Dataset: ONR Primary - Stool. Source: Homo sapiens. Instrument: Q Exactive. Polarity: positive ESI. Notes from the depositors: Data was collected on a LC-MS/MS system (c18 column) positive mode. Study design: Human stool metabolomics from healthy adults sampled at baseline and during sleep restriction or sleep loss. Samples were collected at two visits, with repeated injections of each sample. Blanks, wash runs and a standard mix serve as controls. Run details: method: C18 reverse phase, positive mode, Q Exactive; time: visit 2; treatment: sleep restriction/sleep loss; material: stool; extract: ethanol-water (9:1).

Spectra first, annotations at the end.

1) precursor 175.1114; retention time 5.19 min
67.0546, 2 <C5H7+>
69.0702, 2 <C5H9+>
81.0698, 7 <C6H9+ (loss of C6H6O)>
91.0542, 15 <C7H7+ (loss of C5H8O)>
93.0698, 7 <C7H9+ (loss of C5H6O)>
95.0854, 6 <C7H11+ (loss of C5H4O)>
105.0699, 33 <C8H9+ (loss of C4H6O)>
107.0850, 2 <C8H11+ (loss of C4H4O)>
119.0491, 2 <C8H7O+ (loss of C4H8)>
119.0855, 43 <C9H11+ (loss of C3H4O)>
129.0697, 3 <C10H9+ (loss of C2H6O)>
131.0855, 7 <C10H11+ (loss of C2H4O)>
132.0890, 2
133.0648, 8 <C9H9O+ (loss of C3H6)>
133.1010, 41 <C10H13+ (loss of C2H2O)>
142.0775, 7 <C11H10+•>
146.1056, 2
147.0804, 9 <C10H11O+ (loss of C2H4)>
147.1167, 17 <C11H15+ (loss of CO)>
157.1011, 18 <C12H13+ (loss of H2O)>
160.0878, 4
175.1117, 100 <C12H15O+ (precursor)>
2) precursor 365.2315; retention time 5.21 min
57.0704, 30 <C4H9+>
81.0701, 28 <C6H9+>
85.0647, 46 <C5H9O+>
93.0699, 27 <C7H9+>
95.0491, 15 <C6H7O+>
95.0855, 45 <C7H11+>
105.0698, 22 <C8H9+>
107.0853, 44 <C8H11+>
109.1012, 26 <C8H13+>
111.0798, 22 <C7H11O+>
121.1012, 14 <C9H13+>
123.0805, 27 <C8H11O+>
125.0957, 16 <C8H13O+>
131.0855, 24 <C10H11+>
133.1010, 28 <C10H13+>
137.0957, 30 <C9H13O+>
145.1013, 16 <C11H13+>
149.0958, 14 <C10H13O+>
151.1123, 14 <C10H15O+>
163.1116, 16 <C11H15O+>
291.1943, 32 <C18H27O3+ (loss of C3H6O2)>
365.2308, 100 <C21H33O5+ (precursor)>
3) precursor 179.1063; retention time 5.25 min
67.0546, 20 <C5H7+>
81.0700, 44 <C6H9+ (loss of C5H6O2)>
91.0543, 29 <C7H7+ (loss of C4H8O2)>
93.0700, 27 <C7H9+ (loss of C4H6O2)>
95.0491, 26 <C6H7O+ (loss of C5H8O)>
95.0853, 33 <C7H11+ (loss of C4H4O2)>
105.0699, 49 <C8H9+ (loss of C3H6O2)>
107.0852, 21 <C8H11+ (loss of C3H4O2)>
109.0647, 22 <C7H9O+ (loss of C4H6O)>
109.1011, 24 <C8H13+ (loss of C3H2O2)>
119.0491, 23 <C8H7O+ (loss of C3H8O)>
119.0854, 56 <C9H11+ (loss of C2H4O2)>
121.1009, 18 <C9H13+ (loss of C2H2O2)>
133.1011, 69 <C10H13+ (loss of CH2O2)>
135.0806, 28 <C9H11O+ (loss of C2H4O)>
137.0594, 19 <C8H9O2+ (loss of C3H6)>
137.0961, 28 <C9H13O+ (loss of C2H2O)>
151.1116, 41 <C10H15O+ (loss of CO)>
156.9689, 35
161.0961, 44 <C11H13O+ (loss of H2O)>
161.1326, 26
179.1066, 100 <C11H15O2+ (precursor)>
4) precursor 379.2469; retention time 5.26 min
71.0494, 18 <C4H7O+>
71.0857, 20 <C5H11+>
81.0699, 22 <C6H9+>
93.0699, 29 <C7H9+>
95.0854, 12 <C7H11+>
99.0804, 24 <C6H11O+>
107.0855, 24 <C8H11+>
125.0595, 11 <C7H9O2+>
125.0960, 32 <C8H13O+>
127.1117, 20 <C8H15O+>
133.1015, 18 <C10H13+>
139.0747, 35 <C8H11O2+>
147.1170, 12 <C11H15+>
149.0963, 12 <C10H13O+>
167.1072, 11 <C10H15O2+>
179.1064, 22 <C11H15O2+>
183.1385, 17 <C11H19O2+>
209.1165, 56 <C12H17O3+>
259.1692, 100 <C17H23O2+>
260.1727, 11
361.2362, 21 <C22H33O4+ (loss of H2O)>
379.2519, 47 <C22H35O5+ (precursor)>
5) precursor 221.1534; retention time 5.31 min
81.0702, 41 <C6H9+>
91.0541, 13 <C7H7+>
93.0698, 35 <C7H9+>
95.0855, 34 <C7H11+>
105.0697, 43 <C8H9+>
107.0855, 41 <C8H11+>
109.0646, 24 <C7H9O+>
119.0857, 47 <C9H11+>
121.1008, 33 <C9H13+>
133.1012, 36 <C10H13+ (loss of C4H8O2)>
135.0802, 95 <C9H11O+ (loss of C5H10O)>
137.0961, 31 <C9H13O+ (loss of C5H8O)>
145.1014, 13 <C11H13+ (loss of C3H8O2)>
147.1167, 38 <C11H15+ (loss of C3H6O2)>
156.9693, 33
161.0954, 39 <C11H13O+ (loss of C3H8O)>
161.1323, 58 <C12H17+ (loss of C2H4O2)>
175.1112, 22 <C12H15O+ (loss of C2H6O)>
175.1475, 13 <C13H19+ (loss of CH2O2)>
193.1586, 33 <C13H21O+ (loss of CO)>
203.1429, 27 <C14H19O+ (loss of H2O)>
221.1535, 100 <C14H21O2+ (precursor)>
6) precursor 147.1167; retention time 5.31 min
55.0547, 5 <C4H7+ (loss of C7H8)>
64.9275, 5
67.0545, 4 <C5H7+ (loss of C6H8)>
69.0702, 4 <C5H9+ (loss of C6H6)>
79.0543, 6 <C6H7+ (loss of C5H8)>
81.0699, 4 <C6H9+ (loss of C5H6)>
91.0542, 33 <C7H7+ (loss of C4H8)>
93.0695, 4 <C7H9+ (loss of C4H6)>
103.0542, 4 <C8H7+ (loss of C3H8)>
105.0698, 68 <C8H9+ (loss of C3H6)>
106.0731, 5
117.0697, 6 <C9H9+ (loss of C2H6)>
119.0855, 80 <C9H11+ (loss of C2H4)>
123.9644, 24
129.0699, 5
130.0288, 5
145.1010, 5
147.1167, 100 <C11H15+ (precursor)>
7) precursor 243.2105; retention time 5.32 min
59.0495, 10
79.0543, 7 <C6H7+>
81.0699, 16 <C6H9+>
93.0699, 7 <C7H9+>
95.0853, 19 <C7H11+>
105.0697, 10 <C8H9+>
107.0856, 14 <C8H11+>
109.1011, 9 <C8H13+>
121.1008, 8 <C9H13+>
123.0804, 14
131.0854, 7 <C10H11+>
133.1010, 9 <C10H13+>
135.1165, 11 <C10H15+>
145.1011, 8 <C11H13+ (loss of C7H14)>
147.1167, 18 <C11H15+ (loss of C7H12)>
149.1328, 14 <C11H17+ (loss of C7H10)>
159.1165, 7 <C12H15+ (loss of C6H12)>
161.1324, 9 <C12H17+ (loss of C6H10)>
173.1323, 10 <C13H17+ (loss of C5H10)>
187.1481, 12 <C14H19+ (loss of C4H8)>
201.1628, 8 <C15H21+ (loss of C3H6)>
243.2105, 100 <C18H27+ (precursor)>
8) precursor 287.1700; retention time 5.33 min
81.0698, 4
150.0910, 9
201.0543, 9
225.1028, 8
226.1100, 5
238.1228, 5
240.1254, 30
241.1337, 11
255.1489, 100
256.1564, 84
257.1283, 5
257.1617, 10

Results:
1 (175.1114): Ion formula C12H15O+; adduct and structure open.
2 (365.2315): Ion formula probably C21H33O5+.
3 (179.1063): Ion formula C11H15O2+; adduct and structure open.
4 (379.2469): Ion formula C22H35O5+; adduct and structure open.
5 (221.1534): Ion formula C14H21O2+; adduct and structure open.
6 (147.1167): Ion formula C11H15+; adduct and structure open. Possibly formed in the source.
7 (243.2105): Ion formula C18H27+; adduct and structure open.
8 (287.1700): Not annotated.
